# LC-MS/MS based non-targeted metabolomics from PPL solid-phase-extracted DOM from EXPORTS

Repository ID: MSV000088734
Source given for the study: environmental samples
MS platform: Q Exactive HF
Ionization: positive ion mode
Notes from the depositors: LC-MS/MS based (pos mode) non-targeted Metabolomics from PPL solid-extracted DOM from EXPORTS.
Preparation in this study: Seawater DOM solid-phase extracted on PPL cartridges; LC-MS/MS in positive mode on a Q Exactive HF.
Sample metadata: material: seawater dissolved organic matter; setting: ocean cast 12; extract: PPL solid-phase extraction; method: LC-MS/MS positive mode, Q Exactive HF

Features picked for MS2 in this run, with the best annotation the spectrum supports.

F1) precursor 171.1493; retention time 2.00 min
55.055; 0.126 (C4H7+) / 58.066; 0.295 (C3H8N+) / 59.050; 0.027 / 69.034; 0.041 (C4H5O+) / 72.045; 0.907 (C3H6NO+ (loss of C6H13N)) / 81.070; 0.024 / 83.050; 0.041 (C5H7O+ (loss of C4H12N2)) / 83.086; 0.254 (C6H11+ (loss of C3H8N2O)) / 89.071; 1.000 (C3H9N2O+ (loss of C6H10)) / 97.065; 0.042 (C6H9O+ (loss of C3H10N2)) / 111.044; 0.089 / 111.080; 0.022 / 125.060; 0.048 / 125.096; 0.022 / 128.062; 0.042 / 130.966; 0.027 / 143.085; 0.080 / 144.102; 0.080 / 148.977; 0.074 / 153.055; 0.022 / 156.093; 0.054 / 171.149; 0.912 (precursor)
Call: C9H19N2O+; most likely C9H18N2O as [M+H]+. No structure assigned.
Chance of each structure for C9H18N2O [M+H]+: 44% 3-Cyclohexyl-1,1-dimethylurea, CN(C)C(=O)NC1CCCCC1 | 56% something else

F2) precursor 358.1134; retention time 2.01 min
57.071; 0.112 (C4H9+) / 74.097; 1.000 (C4H12N+) / 93.070; 0.066 (C7H9+) / 138.092; 0.072 (C8H12NO+) / 170.082; 0.100 (C8H12NO3+) / 175.076; 0.067 (C11H11O2+) / 177.054; 0.065 / 180.065; 0.071 (C9H10NO3+) / 194.081; 0.067 (C10H12NO3+) / 205.085; 0.079 / 206.081; 0.075 (C11H12NO3+) / 219.082; 0.205 / 220.096; 0.072 / 234.075; 0.071 / 248.093; 0.079 (C13H14NO4+) / 266.101; 0.067 / 276.088; 0.089 (C14H14NO5+ (loss of CH6O4)) / 294.098; 0.188 (C14H16NO6+ (loss of CH2O2 + H2O)) / 303.327; 0.089 / 312.108; 0.104 (C14H18NO7+ (loss of CH2O2)) / 322.093; 0.131 (C15H16NO7+ (loss of 2 H2O)) / 340.100; 0.083
Call: C15H20NO9+; most likely C15H19NO9 as [M+H]+. No structure assigned.

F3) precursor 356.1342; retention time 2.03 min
74.097; 1.000 (C4H12N+) / 110.060; 0.070 (C6H8NO+) / 152.069; 0.074 / 175.075; 0.090 (C11H11O2+) / 218.087; 0.231 / 236.094; 0.071 / 246.078; 0.072 / 264.089; 0.108 / 274.109; 0.100 (C15H16NO4+ (loss of CH6O4)) / 275.092; 0.075 (C15H15O5+ (loss of CH7NO3)) / 292.082; 0.153 (C14H14NO6+ (loss of C2H8O2)) / 292.119; 0.102 (C15H18NO5+ (loss of CH2O2 + H2O)) / 303.341; 0.078 / 310.090; 0.097 / 310.128; 0.093 / 320.076; 0.120 / 320.114; 0.141 (C16H18NO6+ (loss of 2 H2O)) / 321.098; 0.093 (C16H17O7+ (loss of H2O + NH3)) / 338.086; 0.136 / 338.125; 0.230 (C16H20NO7+ (loss of H2O)) / 339.110; 0.079 / 356.132; 0.318 (precursor)
Call: Composition C16H22NO8+; not identified further.

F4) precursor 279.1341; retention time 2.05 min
110.060; 0.075 (C6H8NO+) / 119.086; 0.062 (C9H11+) / 131.085; 0.075 (C10H11+) / 135.081; 0.056 (C9H11O+) / 143.085; 0.062 (C11H11+) / 145.065; 0.056 (C10H9O+) / 147.092; 0.192 (C9H11N2+) / 148.076; 0.059 (C9H10NO+) / 159.081; 0.099 (C11H11O+) / 163.076; 0.062 (C10H11O2+) / 173.060; 0.065 (C11H9O2+) / 187.075; 0.084 / 191.070; 0.069 (C11H11O3+ (loss of C3H8N2O)) / 205.086; 0.072 (C12H13O3+ (loss of C2H6N2O)) / 215.070; 0.065 (C13H11O3+ (loss of CH8N2O)) / 218.239; 0.136 / 233.084; 0.082 / 233.128; 0.091 (C13H17N2O2+ (loss of CH2O2)) / 247.109; 0.155 (C13H15N2O3+ (loss of CH4O)) / 261.087; 0.103 / 261.124; 0.257 (C14H17N2O3+ (loss of H2O)) / 279.134; 1.000 (precursor)
Call: Tentative composition C14H19N2O4+.

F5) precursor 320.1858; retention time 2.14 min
74.097; 0.055 (C4H12N+) / 83.086; 0.018 (C6H11+) / 84.045; 0.068 (C4H6NO+) / 95.050; 0.019 (C6H7O+) / 110.061; 0.025 (C6H8NO+) / 114.055; 0.016 (C5H8NO2+) / 124.075; 0.015 (C7H10NO+) / 148.113; 0.016 (C10H14N+) / 170.099; 0.020 / 173.095; 0.021 / 176.144; 0.195 (C12H18N+) / 188.107; 0.019 (C12H14NO+) / 201.113; 0.071 (C10H17O4+) / 230.154; 0.042 (C15H20NO+ (loss of C3H6O3)) / 274.074; 0.022 / 274.113; 0.020 / 275.103; 0.017 / 302.106; 0.031 / 302.142; 0.053 / 302.177; 0.025 (C18H24NO3+ (loss of H2O)) / 303.134; 0.018 / 320.186; 1.000 (precursor)
Call: Tentative composition C18H26NO4+.
